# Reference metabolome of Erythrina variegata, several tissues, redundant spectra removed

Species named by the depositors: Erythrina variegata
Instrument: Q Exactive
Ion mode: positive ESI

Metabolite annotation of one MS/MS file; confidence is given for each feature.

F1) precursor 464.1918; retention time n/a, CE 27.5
large [over 50%]: m/z 164.0708 [C9H10NO2+]; 464.1920 [precursor]
medium [10 to 50%]: m/z 137.0599 [C8H9O2+]
small [up to 10%]: m/z 85.0292; 115.0547 [C9H7+]; 143.0493 [C10H7O+]; 161.0600 [C10H9O2+]; 285.1122 [C17H17O4+]; 302.1388 [C17H20NO4+]; 326.1234 [C15H20NO7+]
Interpretation: Ion C23H30NO9+, likely [M+H]+ of C23H29NO9; structure open. Class: Isoquinolines and derivatives. Estimated probability 1.00.

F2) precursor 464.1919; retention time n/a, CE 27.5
large [over 50%]: m/z 164.0707 [C9H10NO2+]; 464.1919 [precursor]
medium [10 to 50%]: m/z 137.0598 [C8H9O2+]
small [up to 10%]: m/z 85.0292; 115.0547 [C9H7+]; 143.0492 [C10H7O+]; 161.0598 [C10H9O2+]; 285.1124 [C17H17O4+]; 302.1385 [C17H20NO4+]; 326.1232 [C15H20NO7+]
Interpretation: Ion C23H30NO9+, likely [M+H]+ of C23H29NO9; structure open. Estimated probability 1.00.

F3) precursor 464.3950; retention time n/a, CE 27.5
large [over 50%]: m/z 57.0708 [C4H9+]; 59.0501 [C3H7O+]; 71.0864 [C5H11+]; 85.1019 [C6H13+]
medium [10 to 50%]: m/z 99.1174 [C7H15+]; 115.0757 [C6H11O2+]; 117.0914 [C6H13O2+]; 141.1641 [C10H21+]; 199.2059 [C13H27O+]; 257.2473 [C16H33O2+]
Interpretation: Ion C25H54NO6+, likely [M+NH4]+ of C25H50O6; structure open. Class: Organooxygen compounds. Estimated probability 0.94.

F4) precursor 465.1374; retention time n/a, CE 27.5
large [over 50%]: m/z 465.1370 [precursor]
medium [10 to 50%]: m/z 216.0758 [C11H13NaO3+•]; 421.1470 [C19H26NaO9+]
small [up to 10%]: m/z 122.0601; 185.0419; 201.0523 [C10H10NaO3+]; 217.0836 [C11H14NaO3+]; 227.0525 [C8H12NaO6+]; 271.0427 [C9H12NaO8+]; 379.1358 [C17H24NaO8+]
Interpretation: Ion C20H26NaO11+, likely [M+Na]+ of C20H26O11; structure open. Estimated probability 0.96.
Possible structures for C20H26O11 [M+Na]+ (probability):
  CC=Cc1cc(OC)c(OC2OC(COC(=O)CC(=O)O)C(O)C(O)C2O)c(OC)c1 (in silico): 18%
  something else: 82%

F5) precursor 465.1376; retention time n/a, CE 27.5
large [over 50%]: m/z 465.1371 [precursor]
medium [10 to 50%]: m/z 216.0759 [C11H13NaO3+•]; 421.1473 [C19H26NaO9+]
small [up to 10%]: m/z 69.0344 [C4H5O+]; 85.0290 [C4H5O2+]; 127.0392 [C6H7O3+]; 137.0597 [C8H9O2+]; 201.0524 [C10H10NaO3+]; 217.0840 [C11H14NaO3+]; 379.1348
Interpretation: Ion C20H26NaO11+, likely [M+Na]+ of C20H26O11; structure open. Estimated probability 0.95.

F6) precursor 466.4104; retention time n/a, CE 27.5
large [over 50%]: m/z 57.0708 [C4H9+]; 59.0500 [C3H7O+]; 71.0863 [C5H11+]; 85.1018 [C6H13+]
medium [10 to 50%]: m/z 99.1173 [C7H15+]; 117.0913 [C6H13O2+]; 213.2213 [C14H29O+]; 271.2633
small [up to 10%]: m/z 155.1795 [C11H23+]; 449.3838 [C25H53O6+]
Interpretation: Ion C25H56NO6+, likely [M+NH4]+ of C25H52O6; structure open. Estimated probability 0.96.
Possible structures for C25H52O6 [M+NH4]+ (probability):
  CCCCCCCCCCOC(C)COC(C)COC(C)COC(C)COC(C)CO: 17%
  CCCCCCCCCCOCC(C)OCC(C)OCC(C)OCC(C)OCC(C)O (in silico): 16%
  something else: 67%

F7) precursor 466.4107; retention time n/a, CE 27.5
large [over 50%]: m/z 57.0708 [C4H9+]; 59.0500 [C3H7O+]; 71.0863 [C5H11+]; 85.1019 [C6H13+]
medium [10 to 50%]: m/z 99.1174 [C7H15+]; 117.0914 [C6H13O2+]; 141.1638 [C10H21+]; 199.2057 [C13H27O+]; 257.2478
small [up to 10%]: m/z 449.3849 [C25H53O6+]
Interpretation: Ion C25H56NO6+, likely [M+NH4]+ of C25H52O6; structure open. Class: Organooxygen compounds. Estimated probability 0.99.
Possible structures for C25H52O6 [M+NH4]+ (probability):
  CCCCCCCCCCOC(C)COC(C)COC(C)COC(C)COC(C)CO: 17%
  CCCCCCCCCCOCC(C)OCC(C)OCC(C)OCC(C)OCC(C)O (in silico): 16%
  something else: 67%

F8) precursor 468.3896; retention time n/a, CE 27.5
large [over 50%]: m/z 57.0708 [C4H9+]; 71.0863 [C5H11+]; 85.1019 [C6H13+]
medium [10 to 50%]: m/z 59.0500 [C3H7O+]; 89.0603; 133.0860; 177.1123; 195.1230 [C8H19O5+]; 199.2057 [C13H27O+]; 257.2473 [C16H33O2+]
Interpretation: Ion C24H54NO7+, likely [M+NH4]+ of C24H50O7; structure open. Class: Organooxygen compounds. Estimated probability 0.96.
Possible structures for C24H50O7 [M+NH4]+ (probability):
  CCCCCCCCCCOCC(C)OCC(C)OCCOCCOCCOCCO (in silico): 17%
  something else: 83%

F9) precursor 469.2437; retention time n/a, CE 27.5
large [over 50%]: m/z 81.0343 [C5H5O+]; 127.0393 [C6H7O3+]
medium [10 to 50%]: m/z 69.0343 [C4H5O+]; 81.0707 [C6H9+]; 85.0291 [C4H5O2+]; 95.0860 [C7H11+]; 109.0288 [C6H5O2+]; 109.1017 [C8H13+]; 147.1168 [C11H15+]; 203.1796 [C15H23+]
Interpretation: The ion is C24H37O9+. Estimated probability 0.99.

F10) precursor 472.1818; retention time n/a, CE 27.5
large [over 50%]: m/z 85.0291 [C4H5O2+]; 97.0290 [C5H5O2+]; 105.0187 [C3H5O4+]; 127.0392 [C6H7O3+]; 145.0496 [C6H9O4+]
medium [10 to 50%]: m/z 69.0343 [C4H5O+]; 81.0342 [C5H5O+]; 87.0083 [C3H3O3+]; 109.0288 [C6H5O2+]; 231.0501 [C9H11O7+]
Interpretation: Ion C21H30NO11+, likely [M+NH4]+ of C21H26O11; structure open. Estimated probability 0.97.

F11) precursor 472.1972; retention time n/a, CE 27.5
large [over 50%]: m/z 151.0755 [C9H11O2+]; 177.0786 [C10H11NO2+•]; 178.0865 [C10H12NO2+]; 382.1652 [C22H24NO5+]; 454.1864 [C25H28NO7+]
medium [10 to 50%]: m/z 143.0493 [C10H7O+]; 162.0552 [C9H8NO2+]; 175.0754 [C11H11O2+]; 232.0970 [C13H14NO3+]; 428.2078 [C24H30NO6+]
Interpretation: Tentative composition C25H30NO8+. Estimated probability 0.81.

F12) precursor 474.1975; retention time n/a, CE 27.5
large [over 50%]: m/z 119.0342 [C4H7O4+]
medium [10 to 50%]: m/z 69.0344 [C4H5O+]; 81.0342 [C5H5O+]; 85.0291 [C4H5O2+]; 97.0290 [C5H5O2+]; 101.0239 [C4H5O3+]; 109.0289 [C6H5O2+]; 127.0393 [C6H7O3+]; 173.0448 [C7H9O5+]; 195.1017 [C11H15O3+]
Interpretation: Ion C21H32NO11+, likely [M+NH4]+ of C21H28O11; structure open. Estimated probability 1.00.

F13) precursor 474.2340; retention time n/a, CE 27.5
large [over 50%]: m/z 109.0653 [C7H9O+]; 191.1432 [C13H19O+]; 209.1538 [C13H21O2+]
medium [10 to 50%]: m/z 109.1016 [C8H13+]; 131.0858 [C10H11+]; 133.1014 [C10H13+]; 135.0806 [C9H11O+]; 173.1328 [C13H17+]
small [up to 10%]: m/z 85.0291 [C4H5O2+]; 123.0809 [C8H11O+]
Interpretation: Ion C22H36NO10+, likely [M+NH4]+ of C22H32O10; structure open. Estimated probability 0.99.

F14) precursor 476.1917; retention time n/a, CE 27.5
large [over 50%]: m/z 264.1021 [C17H14NO2+]; 476.1918 [precursor]
medium [10 to 50%]: m/z 206.0966 [C15H12N+]; 234.0915 [C16H12NO+]; 248.0706 [C16H10NO2+]; 249.0777 [C16H11NO2+•]; 282.1125 [C17H16NO3+]; 296.1281 [C18H18NO3+]; 444.1662 [C23H26NO8+]
small [up to 10%]: m/z 262.0865
Interpretation: Ion C24H30NO9+, likely [M+H]+ of C24H29NO9; structure open. Estimated probability 0.97.

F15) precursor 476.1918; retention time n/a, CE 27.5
large [over 50%]: m/z 314.1386 [C18H20NO4+]; 476.1917 [precursor]
medium [10 to 50%]: m/z 58.0660 [C3H8N+]; 123.0443 [C7H7O2+]; 298.1075 [C17H16NO4+]; 299.1151 [C17H17NO4+•]
small [up to 10%]: m/z 151.0755 [C9H11O2+]; 152.0709; 191.0938; 192.1020
Interpretation: The ion is C24H30NO9+. Estimated probability 0.97.

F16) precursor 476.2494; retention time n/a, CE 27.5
large [over 50%]: m/z 133.1014 [C10H13+]; 175.1483 [C13H19+]
medium [10 to 50%]: m/z 93.0704 [C7H9+]; 95.0861 [C7H11+]; 105.0703 [C8H9+]; 107.0860 [C8H11+]; 119.0859 [C9H11+]; 135.1170 [C10H15+]; 193.1590 [C13H21O+]
small [up to 10%]: m/z 91.0548 [C7H7+]
Interpretation: Ion C22H38NO10+, likely [M+NH4]+ of C22H34O10; structure open. Class: Prenol lipids. Estimated probability 0.97.

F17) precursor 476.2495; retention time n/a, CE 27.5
large [over 50%]: m/z 105.0704 [C8H9+]; 119.0859 [C9H11+]; 133.1014 [C10H13+]; 175.1483 [C13H19+]
medium [10 to 50%]: m/z 81.0705 [C6H9+]; 93.0705 [C7H9+]; 95.0861 [C7H11+]; 107.0860 [C8H11+]; 135.1170 [C10H15+]; 193.1590 [C13H21O+]
Interpretation: Ion C22H38NO10+, likely [M+NH4]+ of C22H34O10; structure open. Estimated probability 0.96.

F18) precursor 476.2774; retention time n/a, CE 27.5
large [over 50%]: m/z 335.2581 [C21H35O3+]
medium [10 to 50%]: m/z 67.0551 [C5H7+]; 79.0550 [C6H7+]; 81.0706 [C6H9+]; 93.0705 [C7H9+]; 95.0861 [C7H11+]
small [up to 10%]: m/z 69.0707 [C5H9+]; 91.0548 [C7H7+]; 107.0860 [C8H11+]; 109.1016 [C8H13+]
Interpretation: [M+H]+ of LPE 18:3, C23H42NO7P (rule-based lipid annotation).

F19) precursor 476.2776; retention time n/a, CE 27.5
large [over 50%]: m/z 335.2580 [C21H35O3+]
medium [10 to 50%]: m/z 62.0609 [C2H8NO+]; 67.0551 [C5H7+]; 79.0549 [C6H7+]; 81.0706 [C6H9+]; 93.0704 [C7H9+]; 95.0861 [C7H11+]; 304.2635 [C20H34NO+]
small [up to 10%]: m/z 69.0706 [C5H9+]; 107.0861 [C8H11+]
Interpretation: Lipid: LPE 18:3 (C23H42NO7P, [M+H]+).

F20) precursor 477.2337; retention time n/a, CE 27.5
large [over 50%]: m/z 211.1694 [C13H23O2+]; 229.1800 [C13H25O3+]
medium [10 to 50%]: m/z 83.0499 [C5H7O+]; 85.0291 [C4H5O2+]; 109.1016 [C8H13+]; 119.0859 [C9H11+]; 123.1171 [C9H15+]; 169.1223 [C10H17O2+]; 175.1484 [C13H19+]; 176.1517
Interpretation: Ion C22H37O11+, likely [M+H]+ of C22H36O11; structure open. Estimated probability 0.91.

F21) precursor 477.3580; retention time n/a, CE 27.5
large [over 50%]: m/z 69.0707 [C5H9+]; 81.0706 [C6H9+]; 95.0861 [C7H11+]; 109.1016 [C8H13+]; 137.0600 [C8H9O2+]
medium [10 to 50%]: m/z 55.0551 [C4H7+]; 57.0708 [C4H9+]; 83.0861 [C6H11+]; 127.0393 [C6H7O3+]; 459.3472 [C29H47O4+]
Interpretation: The ion is C29H49O5+. Estimated probability 0.97.

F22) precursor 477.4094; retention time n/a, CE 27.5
large [over 50%]: m/z 81.0706 [C6H9+]; 93.0705 [C7H9+]; 95.0861 [C7H11+]; 105.0704 [C8H9+]; 107.0860 [C8H11+]; 109.1016 [C8H13+]; 119.0859 [C9H11+]; 121.1014 [C9H13+]; 477.4078 [precursor]
medium [10 to 50%]: m/z 149.1326 [C11H17+]
Interpretation: Level 4: C34H53O+.

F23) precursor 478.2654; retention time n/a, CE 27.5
large [over 50%]: m/z 177.1640 [C13H21+]
medium [10 to 50%]: m/z 81.0706 [C6H9+]; 95.0861 [C7H11+]; 105.0187 [C3H5O4+]; 107.0860 [C8H11+]; 121.1015 [C9H13+]; 416.2432
small [up to 10%]: m/z 69.0707 [C5H9+]; 93.0705 [C7H9+]; 195.1746 [C13H23O+]
Interpretation: Ion C22H40NO10+, likely [M+NH4]+ of C22H36O10; structure open. Estimated probability 0.98.

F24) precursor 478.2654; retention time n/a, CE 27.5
large [over 50%]: m/z 177.1639 [C13H21+]; 416.2435
medium [10 to 50%]: m/z 85.0292 [C4H5O2+]; 95.0861 [C7H11+]; 121.1015 [C9H13+]; 176.0710 [C10H10NO2+]; 176.1070 [C11H14NO+]; 195.1749 [C13H23O+]; 205.1100 [C12H15NO2+•]; 460.2690
Interpretation: The ion is C22H40NO10+. Estimated probability 0.99.

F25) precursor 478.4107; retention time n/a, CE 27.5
large [over 50%]: m/z 57.0708 [C4H9+]; 71.0864 [C5H11+]; 85.1019 [C6H13+]
medium [10 to 50%]: m/z 59.0501 [C3H7O+]; 99.1174 [C7H15+]; 115.0758 [C6H11O2+]; 117.0915 [C6H13O2+]; 213.2213 [C14H29O+]; 271.2636 [C17H35O2+]
small [up to 10%]: m/z 155.1799 [C11H23+]
Interpretation: Ion C26H56NO6+, likely [M+NH4]+ of C26H52O6; structure open. Class: Organooxygen compounds. Estimated probability 0.98.

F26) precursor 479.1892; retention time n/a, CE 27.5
large [over 50%]: m/z 479.1889 [precursor]
medium [10 to 50%]: m/z 435.1989 [C21H32NaO8+]
small [up to 10%]: m/z 121.1014 [C9H13+]; 177.1637 [C13H21+]; 231.1357 [C13H20NaO2+]; 245.0628 [C8H14NaO7+]; 259.1318 [C14H20NaO3+]; 289.0530 [C9H14NaO9+]; 393.1884 [C19H30NaO7+]; 417.2437
Interpretation: Ion C22H32NaO10+, likely [M+Na]+ of C22H32O10; structure open. Estimated probability 0.95.
Possible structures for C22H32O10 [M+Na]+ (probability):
  CC1=CC(=O)CC(C)(C)C1C=CC(C)OC1OC(COC(=O)CC(=O)O)C(O)C(O)C1O (in silico): 10%
  something else: 90%

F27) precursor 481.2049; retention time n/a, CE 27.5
large [over 50%]: m/z 289.0531 [C9H14NaO9+]
medium [10 to 50%]: m/z 481.2071 [precursor]
small [up to 10%]: m/z 93.0695; 95.0862; 105.0703; 107.0859; 119.0857 [C9H11+]; 133.1015 [C10H13+]; 137.0596; 245.0636 [C8H14NaO7+]
Interpretation: Ion C22H34NaO10+, likely [M+Na]+ of C22H34O10; structure open. Estimated probability 0.98.

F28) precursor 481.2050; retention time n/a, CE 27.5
large [over 50%]: m/z 289.0530 [C9H14NaO9+]; 481.2045 [precursor]
small [up to 10%]: m/z 105.0703; 107.0861; 119.0856 [C9H11+]; 133.1013 [C10H13+]; 135.1169; 245.0634 [C8H14NaO7+]; 301.1187; 319.1283
Interpretation: Ion C22H34NaO10+, likely [M+Na]+ of C22H34O10; structure open. Estimated probability 0.98.

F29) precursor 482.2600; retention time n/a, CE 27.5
large [over 50%]: m/z 69.0708 [C5H9+]; 85.0292 [C4H5O2+]; 111.1174 [C8H15+]; 129.1276 [C8H17O+]
medium [10 to 50%]: m/z 87.0085 [C3H3O3+]; 89.0604 [C4H9O2+]; 97.0291 [C5H5O2+]; 105.0188 [C3H5O4+]; 127.0393 [C6H7O3+]; 217.1801 [C12H25O3+]
Interpretation: Ion C21H40NO11+, likely [M+NH4]+ of C21H36O11; structure open. Class: Fatty Acyls. Estimated probability 0.98.

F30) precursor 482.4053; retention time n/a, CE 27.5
large [over 50%]: m/z 57.0708 [C4H9+]; 71.0864 [C5H11+]; 85.1019 [C6H13+]
medium [10 to 50%]: m/z 59.0500 [C3H7O+]; 89.0604; 99.1174 [C7H15+]; 133.0861; 155.1796 [C11H23+]; 177.1125; 213.2214 [C14H29O+]
Interpretation: Ion C25H56NO7+, likely [M+NH4]+ of C25H52O7; structure open. Class: Organooxygen compounds. Estimated probability 0.95.
Possible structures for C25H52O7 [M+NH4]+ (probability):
  CCCCCCCCCCOCC(C)OCC(C)OCC(C)OCCOCCOCCO (in silico): 21%
  CCCCCCCCCCCCCOCCOCCOCCOCCOCCOCCO: 3%
  something else: 76%

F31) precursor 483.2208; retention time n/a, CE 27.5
large [over 50%]: m/z 483.2204 [precursor]
medium [10 to 50%]: m/z 439.2295 [C21H36NaO8+]
small [up to 10%]: m/z 95.0860 [C7H11+]; 121.1015 [C9H13+]; 235.1672 [C13H24NaO2+]; 245.0618; 289.0532 [C9H14NaO9+]; 397.2190 [C19H34NaO7+]; 421.2194 [C21H34NaO7+]; 465.2102 [C22H34NaO9+]
Interpretation: Ion C22H36NaO10+, likely [M+Na]+ of C22H36O10; structure open. Estimated probability 0.99.

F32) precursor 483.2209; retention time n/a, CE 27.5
large [over 50%]: m/z 289.0531 [C9H14NaO9+]; 483.2201 [precursor]
medium [10 to 50%]: m/z 465.2098 [C22H34NaO9+]
small [up to 10%]: m/z 81.0706; 95.0861 [C7H11+]; 107.0859 [C8H11+]; 121.1015 [C9H13+]; 137.0600; 245.0634 [C8H14NaO7+]; 439.2302
Interpretation: Ion C22H36NaO10+, likely [M+Na]+ of C22H36O10; structure open. Estimated probability 0.91.

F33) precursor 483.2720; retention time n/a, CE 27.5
large [over 50%]: m/z 311.2581 [C19H35O3+]
medium [10 to 50%]: m/z 55.0552 [C4H7+]; 69.0707 [C5H9+]; 83.0862 [C6H11+]; 97.1018 [C7H13+]
small [up to 10%]: m/z 57.0344 [C3H5O+]; 57.0708 [C4H9+]; 71.0864 [C5H11+]; 98.9847 [H4O4P+]; 155.0108 [C3H8O5P+]
Interpretation: Ion C22H44O9P+, likely [M+H]+ of C22H43O9P; structure open. Class: Glycerophospholipids. Estimated probability 0.98.

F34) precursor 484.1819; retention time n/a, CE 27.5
large [over 50%]: m/z 137.0599 [C8H9O2+]
medium [10 to 50%]: m/z 91.0549 [C7H7+]; 119.0495 [C8H7O+]; 169.0498 [C8H9O4+]; 243.0656 [C14H11O4+]; 272.0920 [C15H14NO4+]; 273.0759 [C15H13O5+]; 305.1022 [C16H17O6+]; 322.1287 [C16H20NO6+]
small [up to 10%]: m/z 304.1185 [C16H18NO5+]
Interpretation: The ion is C22H30NO11+. Estimated probability 0.97.

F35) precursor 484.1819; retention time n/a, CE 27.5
large [over 50%]: m/z 137.0598 [C8H9O2+]
medium [10 to 50%]: m/z 91.0549 [C7H7+]; 119.0495 [C8H7O+]; 169.0498 [C8H9O4+]; 305.1020 [C16H17O6+]; 322.1289 [C16H20NO6+]
small [up to 10%]: m/z 243.0650 [C14H11O4+]; 272.0917 [C15H14NO4+]; 273.0760 [C15H13O5+]; 304.1181 [C16H18NO5+]
Interpretation: The ion is C22H30NO11+. Estimated probability 0.97.

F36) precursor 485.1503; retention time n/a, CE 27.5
large [over 50%]: m/z 85.0291 [C4H5O2+]
medium [10 to 50%]: m/z 71.0500 [C4H7O+]; 97.0290 [C5H5O2+]; 127.0391 [C6H7O3+]; 129.0550 [C6H9O3+]; 141.0184 [C6H5O4+]; 145.0497 [C6H9O4+]; 147.0654 [C6H11O4+]; 159.0291 [C6H7O5+]; 163.0606 [C6H11O5+]
Interpretation: The ion is C18H29O15+. Class: Organooxygen compounds. Estimated probability 0.99.

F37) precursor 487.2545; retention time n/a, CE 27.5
large [over 50%]: m/z 69.0707 [C5H9+]; 81.0706 [C6H9+]; 85.0291 [C4H5O2+]; 95.0861 [C7H11+]; 107.0860 [C8H11+]; 109.1017 [C8H13+]; 119.0858 [C9H11+]; 135.1172 [C10H15+]
medium [10 to 50%]: m/z 93.0704 [C7H9+]; 203.1797 [C15H23+]
Interpretation: The ion is C24H39O10+. Estimated probability 0.95.

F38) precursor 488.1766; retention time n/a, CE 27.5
large [over 50%]: m/z 149.0235 [C8H5O3+]
medium [10 to 50%]: m/z 223.0966 [C12H15O4+]
small [up to 10%]: m/z 57.0708 [C4H9+]; 81.0343; 85.0291 [C4H5O2+]; 87.0083; 97.0290; 121.0287; 127.0392; 167.0342 [C8H7O4+]
Interpretation: Ion C21H30NO12+, likely [M+NH4]+ of C21H26O12; structure open. Class: Carboxylic acids and derivatives. Estimated probability 0.98.
Possible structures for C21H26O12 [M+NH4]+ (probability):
  CCCCOC(=O)c1ccccc1C(=O)OC1OC(COC(=O)CC(=O)O)C(O)C(O)C1O (in silico): 17%
  something else: 83%
